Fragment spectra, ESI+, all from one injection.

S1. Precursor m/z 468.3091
468.3106|100.0 (C22H47NO7P+ precursor)
327.2900|96.5 (C20H39O3+)
450.2993|26.4 (C22H45NO6P+)
296.2951|15.3 (C19H38NO+)
465.3224|13.3
216.0612|10.6
328.2974|10.4
466.3255|8.6
451.2978|7.8
407.2518|6.5
313.2738|6.3 (C19H37O3+)
155.0120|5.9
328.2583|3.2
327.2352|3.1
140.0677|3.0
408.2576|2.8
173.0226|2.5
400.9788|2.3
450.2330|2.1
321.1984|2.1
407.1885|2.0
Call: Lipid: LPE 17:0 (C22H46NO7P, [M+H]+). The spectrum gives chain length, not branching or attachment site. Observed at 7.6 min.

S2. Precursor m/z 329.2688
237.2218|100.0 (C16H29O+)
311.2575|42.2 (C19H35O3+)
219.2117|36.2 (C16H27+)
121.1013|25.4 (C9H13+)
329.2694|22.0
95.0859|21.3 (C7H11+)
238.2294|14.7
312.2583|12.1
97.1012|11.1 (C7H13+)
135.1172|10.3 (C10H15+)
220.2142|10.1
255.2341|9.0
149.1317|8.8 (C11H17+)
81.0697|8.2 (C6H9+)
163.1473|6.8
107.0860|6.5 (C8H11+)
125.1322|5.7 (C9H17+)
137.1298|5.7
93.0676|5.6
109.1009|5.2 (C8H13+)
83.0870|4.4
123.1180|4.3 (C9H15+)
153.1248|3.7
237.1759|3.7
111.0760|3.6
111.1174|3.4
177.1659|3.4
141.1273|3.3
Call: Composition C19H37O4+; not identified further. Observed at 8.5 min.

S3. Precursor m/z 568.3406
568.3409|100.0 (C30H51NO7P+ precursor)
184.0739|67.4 (C5H15NO4P+)
104.1067|23.7 (C5H14NO+)
566.3220|14.8
507.2496|8.3
125.0003|6.8 (C2H6O4P+)
185.0766|3.7
86.0968|3.4 (C5H12N+)
258.1093|3.3 (C8H21NO6P+)
508.2498|3.0
550.3297|2.9 (C30H49NO6P+)
105.1090|1.7
385.2733|1.6
551.3357|1.4
Call: [M+H]+ of LPC 22:6, C30H50NO7P (rule-based lipid annotation). Observed at 7.0 min.

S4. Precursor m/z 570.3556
570.3575|100.0 (C30H53NO7P+ precursor)
184.0741|88.4 (C5H15NO4P+)
104.1072|22.2 (C5H14NO+)
125.0000|7.2 (C2H6O4P+)
105.1097|3.9
185.0756|3.7
258.1115|3.4
552.3487|3.3
387.2878|2.7
86.0963|2.3
Call: Fragments are those of a lysophosphatidylcholine. Mass fits LPC 22:5, C30H52NO7P, as [M+H]+. Observed at 7.2 min.

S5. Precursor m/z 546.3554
184.0735|100.0 (C5H15NO4P+)
546.3567|65.9 (C28H53NO7P+ precursor)
363.2897|20.8 (C23H39O3+)
140.0674|19.4
473.1968|8.8
185.0807|8.2 (C9H13O4+)
124.9996|7.3 (C2H6O4P+)
544.3354|7.3
530.2843|5.5
364.3001|5.0 (C26H38N+)
106.0495|4.9 (C3H8NO3+)
289.2514|4.9
88.0398|4.6 (C3H6NO2+)
376.2866|4.6 (C23H38NO3+)
174.0295|3.4
362.9669|2.9
343.8721|2.8
104.1063|2.8
528.3428|2.5
536.6387|2.5
303.9171|2.5
461.2477|2.5
543.3413|2.5
201.1591|2.3
530.2319|2.3
444.2558|2.3
160.1087|2.2
219.1719|2.2
Call: lysophosphatidylcholine; LPC 20:3; C28H52NO7P; [M+H]+. The chain is known only by its carbons and double bonds. Observed at 7.1 min.

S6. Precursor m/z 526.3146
184.0744|100.0 (C5H15NO4P+)
341.3053|35.9 (C21H41O3+)
524.3726|30.5
342.3089|7.0
185.0776|4.7
125.0013|4.0
86.0973|3.1
524.3000|2.5
526.3186|2.5 (C24H49NO9P+ precursor)
Call: [M+H]+ of LPS 18:0, C24H48NO9P. Observed at 7.9 min.

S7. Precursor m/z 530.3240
530.3258|100.0 (C27H49NO7P+ precursor)
389.3074|33.8 (C25H41O3+)
527.3841|14.6
512.3146|11.5 (C27H47NO6P+)
358.3101|9.7 (C24H40NO+)
390.3018|6.8 (C24H40NO3+)
437.2021|5.3
174.0215|4.5
314.2928|3.9
513.3116|3.9
528.3683|3.5
315.2662|3.3
464.7295|3.3
133.0998|3.1
216.0612|3.1
344.2211|3.1 (C14H35NO6P+)
371.2964|3.1 (C25H39O2+)
487.2744|2.8
181.0762|2.7
392.4230|2.7
139.0632|2.6
297.2617|2.6
462.1616|2.6
479.3602|2.6
337.1981|2.5
516.0218|2.5
528.1683|2.5
105.0692|2.4 (C8H9+)
Call: Lipid: LPE 22:4 (C27H48NO7P, [M+H]+). Double-bond position and branching are not determined. Observed at 7.5 min.

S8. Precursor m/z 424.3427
424.3435|100.0 (C25H46NO4+ precursor)
85.0280|20.7 (C4H5O2+)
382.3163|3.6
263.2427|2.1
85.0668|1.8
184.0789|1.8
121.1048|1.7
267.1709|1.4
339.2165|1.4
95.0892|1.3
300.7747|1.3
109.1067|1.2
111.1168|1.2 (C8H15+)
363.0959|1.2
246.2311|1.2
340.6808|1.1
104.1077|1.1 (C5H14NO+)
144.1038|1.1
181.1638|1.1
245.1977|1.1
212.0864|1.0
87.0472|1.0
185.1391|1.0
380.2714|1.0
97.1001|1.0
332.0766|1.0
399.8143|1.0
175.1343|0.9
Call: Composition C25H46NO4+; not identified further. Class: Fatty Acyls. Observed at 7.3 min.

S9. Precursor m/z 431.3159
413.3047|100.0 (C27H41O3+)
395.2930|61.2 (C27H39O2+)
431.3175|47.8 (C27H43O4+ precursor)
396.3005|31.8
141.0901|22.5
159.1161|19.7 (C12H15+)
241.1946|15.2 (C18H25+)
414.2997|14.9
375.1037|14.2
131.0859|13.8 (C10H11+)
394.1395|13.8
149.1317|13.1 (C11H17+)
129.0711|12.5
377.2889|12.5
123.1594|12.1
140.0641|11.8
146.0601|11.8
369.6570|11.8
160.1224|11.4
205.1538|11.4
255.1586|11.4 (C14H23O4+)
195.1216|11.1
85.0663|10.4
119.0861|10.4 (C9H11+)
153.1162|10.4
367.2909|10.4
152.0751|10.0
211.1484|10.0 (C16H19+)
Call: Composition C27H43O4+; not identified further. Observed at 4.2 min.

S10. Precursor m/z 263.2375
263.2360|100.0 (C18H31O+ precursor)
245.2263|24.7 (C18H29+)
165.1609|8.7
95.0853|8.3 (C7H11+)
175.1456|7.0
121.0999|6.3
81.0712|6.2
137.1323|5.8 (C10H17+)
109.1006|5.7 (C8H13+)
133.1015|5.2 (C10H13+)
123.1176|5.2 (C9H15+)
93.0700|5.0 (C7H9+)
163.1517|4.2
246.2266|3.4
147.1146|3.0
179.1478|2.6
97.1021|2.5 (C7H13+)
149.1321|2.5 (C11H17+)
135.1171|2.4 (C10H15+)
119.0858|2.3 (C9H11+)
177.1606|2.3
79.0557|2.2
167.1397|2.1
197.1210|2.1
110.1026|2.0
141.1224|1.8
179.1767|1.8
96.0929|1.8
Call: Composition C18H31O+; not identified further. Possibly formed in the source. Observed at 8.8 min.

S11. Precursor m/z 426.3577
426.3587|100.0 (C25H48NO4+ precursor)
85.0284|18.4 (C4H5O2+)
367.2832|4.8 (C22H39O4+)
86.0327|1.9
81.0705|1.4 (C6H9+)
109.1053|1.4
269.1778|1.0
223.2098|0.9
321.9043|0.9
402.0995|0.9
405.2324|0.9
409.2765|0.9
424.2945|0.9
115.0745|0.8
367.0755|0.8
150.9727|0.8
158.0511|0.8
255.1632|0.8
338.8431|0.8
149.0175|0.7
413.9292|0.7
395.2771|0.7
95.0845|0.7
321.2217|0.7
357.3517|0.7
367.0996|0.7
144.0816|0.6
210.2178|0.6
Call: [M+H]+ of CAR 18:1, C25H47NO4 (rule-based lipid annotation). Observed at 7.9 min.

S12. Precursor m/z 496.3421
184.0739|100.0 (C5H15NO4P+)
496.3400|53.3 (C24H51NO7P+ precursor)
185.0769|8.3
125.0002|7.8 (C2H6O4P+)
Call: Composition C24H51NO7P+; not identified further. Class: Glycerophospholipids. Observed at 7.0 min.

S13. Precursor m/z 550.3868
550.3880|100.0 (C28H57NO7P+ precursor)
184.0746|69.5
104.1077|19.5 (C5H14NO+)
532.3751|7.1 (C28H55NO6P+)
548.2960|5.0
125.0026|3.5
86.0954|3.5
186.0796|3.2
367.3189|3.2
534.3107|2.2
537.0058|2.1
537.5126|2.0
481.2238|1.9
533.4080|1.9
166.0661|1.8
368.3235|1.7
109.1029|1.7
185.0781|1.6
373.2184|1.5
532.3079|1.5
526.9910|1.5
501.3457|1.4
Call: Level 3: LPC 20:1 | C28H56NO7P | [M+H]+. Observed at 8.3 min.

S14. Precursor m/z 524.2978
184.0737|100.0 (C5H15NO4P+)
339.2905|66.5 (C21H39O3+)
522.3565|50.9
524.3007|28.2 (C24H47NO9P+ precursor)
506.2883|15.6 (C24H45NO8P+)
106.0497|13.9 (C3H8NO3+)
340.2939|12.6
419.2501|9.1
155.0104|6.6 (C3H8O5P+)
185.0783|6.5
265.2522|6.3 (C18H33O+)
125.0002|6.0 (C2H6O4P+)
352.2850|5.7 (C21H38NO3+)
88.0370|5.5
173.0217|4.2 (C3H10O6P+)
98.9852|3.2
475.2076|3.0
507.2873|2.7
260.0542|2.7
86.0967|2.7
186.0783|2.3
247.2393|2.1
Call: Ion C24H47NO9P+, likely [M+H]+ of C24H46NO9P; structure open. Class: Glycerophospholipids. Observed at 7.4 min.

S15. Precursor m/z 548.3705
548.3726|100.0 (C28H55NO7P+ precursor)
184.0742|91.6 (C5H15NO4P+)
104.1077|36.0 (C5H14NO+)
125.0014|7.0
530.3685|6.4
185.0786|6.3
140.0698|5.5 (C7H10NO2+)
527.0002|4.0
365.3053|2.8
86.0966|2.4
105.1102|2.4
537.0285|2.1
528.9890|2.1
366.3039|2.0
411.3109|1.9
528.5078|1.9
Call: Level 3: LPC 20:2 | C28H54NO7P | [M+H]+. Observed at 7.7 min.

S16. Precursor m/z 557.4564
279.2336|100.0 (C18H31O2+)
280.2350|29.1
123.1168|24.8 (C9H15+)
109.1027|24.3
557.4541|22.8 (C36H61O4+ precursor)
95.0854|17.7 (C7H11+)
261.2207|16.7 (C18H29O+)
81.0704|16.1 (C6H9+)
107.0853|11.9 (C8H11+)
163.1521|11.3
209.1523|11.2
333.1496|8.8
179.1437|6.7 (C12H19O+)
369.3368|6.7 (C23H45O3+)
195.1386|6.3 (C12H19O2+)
145.1039|5.9
223.1775|5.8
151.1109|5.4
110.1070|5.1
265.2139|4.7
112.0848|4.6
137.1326|4.6 (C10H17+)
213.8463|4.6
191.1350|4.4
540.4513|4.4
335.1658|4.2
97.1002|3.7
149.1362|3.7
Call: Composition C36H61O4+; not identified further. Observed at 8.9 min.

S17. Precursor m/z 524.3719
184.0737|100.0 (C5H15NO4P+)
524.3719|69.1 (C26H55NO7P+ precursor)
341.3060|10.5 (C21H41O3+)
185.0774|6.1
124.9998|5.0 (C2H6O4P+)
342.3055|2.1
Call: Composition C26H55NO7P+; not identified further. Class: Glycerophospholipids. Observed at 7.9 min.

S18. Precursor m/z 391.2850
373.2737|100.0 (C24H37O3+)
355.2638|81.5 (C24H35O2+)
391.2852|80.0 (C24H39O4+ precursor)
374.2791|24.2
356.2674|20.9
159.1174|20.9 (C12H15+)
337.2535|13.5 (C24H33O+)
133.1020|8.6 (C10H13+)
147.1170|8.0 (C11H15+)
145.1013|6.6 (C11H13+)
213.1650|6.1 (C16H21+)
173.1321|5.8 (C13H17+)
135.1172|5.5 (C10H15+)
199.1480|5.3 (C15H19+)
161.1322|5.3 (C12H17+)
319.2432|4.0
121.1021|3.5
195.1385|3.4
149.1344|3.4
193.1221|3.4
357.2697|3.1
375.2797|3.0
338.2560|3.0
131.0841|2.9
119.0866|2.7
181.1217|2.5
177.1308|2.5
185.1332|2.2
Call: Composition C24H39O4+; not identified further. Class: Steroids and steroid derivatives. Observed at 4.9 min.

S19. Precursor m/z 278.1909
278.1913|100.0 (C20H24N+ precursor)
233.1332|24.4 (C18H17+)
191.0852|7.6 (C15H11+)
105.0708|7.6 (C8H9+)
91.0539|6.9 (C7H7+)
218.1085|6.7 (C17H14+•)
117.0712|4.1
205.1013|3.5 (C16H13+)
193.1025|3.4
217.1036|3.3
203.0852|3.1
204.0889|3.1
84.0805|2.9 (C5H10N+)
115.0546|2.8 (C9H7+)
234.1408|2.7 (C18H18+•)
178.0747|2.5
192.0895|2.1
179.0815|1.6
189.0690|1.6
155.0866|1.5 (C12H11+)
190.0606|1.2
175.9511|1.2
205.0024|1.2
202.0757|1.1
239.0245|1.1
253.9986|1.1
129.0705|1.0 (C10H9+)
219.1084|1.0
Call: Composition C20H24N+; not identified further. Class: Dibenzocycloheptenes. Observed at 4.3 min.

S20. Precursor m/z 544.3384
544.3370|100.0
485.2656|67.7 (C23H43NaO7P+)
104.1073|46.4 (C5H14NO+)
541.3336|27.8
541.8328|22.4
486.2680|14.9
542.3320|10.6
339.2891|9.2
146.9830|7.3
184.0737|5.9
86.0966|5.5 (C5H12N+)
504.3453|4.3
105.1108|3.9
198.9671|3.3
542.8266|2.5
475.2144|2.5
487.2668|2.2
342.6606|1.9
505.3501|1.9
372.1905|1.8
372.6933|1.6
339.2266|1.6
486.2171|1.5
340.2966|1.5
176.9924|1.5
511.7883|1.4
504.2737|1.4
Call: Ion C26H52NNaO7P+, likely [M+Na]+ of C26H52NO7P; structure open. Class: Glycerophospholipids. Observed at 7.5 min.

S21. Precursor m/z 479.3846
479.3854|100.0 (C28H51N2O4+ precursor)
462.3581|15.8 (C28H48NO4+)
443.3639|11.0 (C28H47N2O2+)
461.3724|10.5 (C28H49N2O3+)
426.3419|6.0
463.3574|5.5
159.1167|3.3 (C12H15+)
201.1659|2.8
323.9770|2.8
403.0055|2.8
444.3507|2.7
314.2236|2.2
209.1300|1.9
285.9459|1.9
153.1426|1.8
89.1065|1.8 (C4H13N2+)
252.1934|1.8
319.2409|1.8
253.0217|1.7
145.0989|1.6
168.0796|1.6
224.1648|1.6 (C13H22NO2+)
269.1877|1.6 (C14H25N2O3+)
376.1094|1.6
213.1946|1.5
425.3463|1.5
309.2637|1.5
259.0426|1.4
Call: Composition C28H51N2O4+; not identified further. Observed at 3.6 min.
Candidates for C28H50N2O4 [M+H]+, with the chance of each: Putrescine-CA, CC(CCC(=O)NCCCCN)C1CCC2C3C(O)CC4CC(O)CCC4(C)C3CC(O)C12C, p=17% | CC(CCC(=O)NCCCCN)C1CCC2C3C(O)C(O)C4CC(O)CCC4(C)C3CCC12C (in silico), p=9% | COC(=O)CCC(C)C1CCC2C3CCC4CC(O)(CNCCN)CCC4(C)C3CC(O)C12C, p=5% | something else, p=69%

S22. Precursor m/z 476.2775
476.2766|100.0 (C23H43NO7P+ precursor)
335.2583|41.9 (C21H35O3+)
458.2671|24.0 (C23H41NO6P+)
336.2666|5.5 (C17H39NO3P+)
173.0222|5.1 (C3H10O6P+)
304.2568|4.9
417.1239|4.7
416.2233|3.9
415.2302|3.3
459.2648|2.9
97.1015|2.8 (C7H13+)
173.0763|2.8
296.0450|2.8
410.2412|2.7
437.3569|2.7
394.8547|2.6
434.2338|2.6
131.0863|2.5 (C10H11+)
174.0777|2.5
242.0807|2.5 (C14H12NO3+)
337.2418|2.5
242.9731|2.4
459.2960|2.4
175.0192|2.4
386.2316|2.4
296.7119|2.3
398.0237|2.2
431.7914|2.2
Call: Lipid: LPE 18:3 (C23H42NO7P, [M+H]+). Double-bond position and branching are not determined. Observed at 6.4 min.

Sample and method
Organism or sample type: Mus musculus
Mass spectrometer: Bruker impact HD (Q-TOF)
Time: embryonic day 17.5
Material: maternal small intestine
Project: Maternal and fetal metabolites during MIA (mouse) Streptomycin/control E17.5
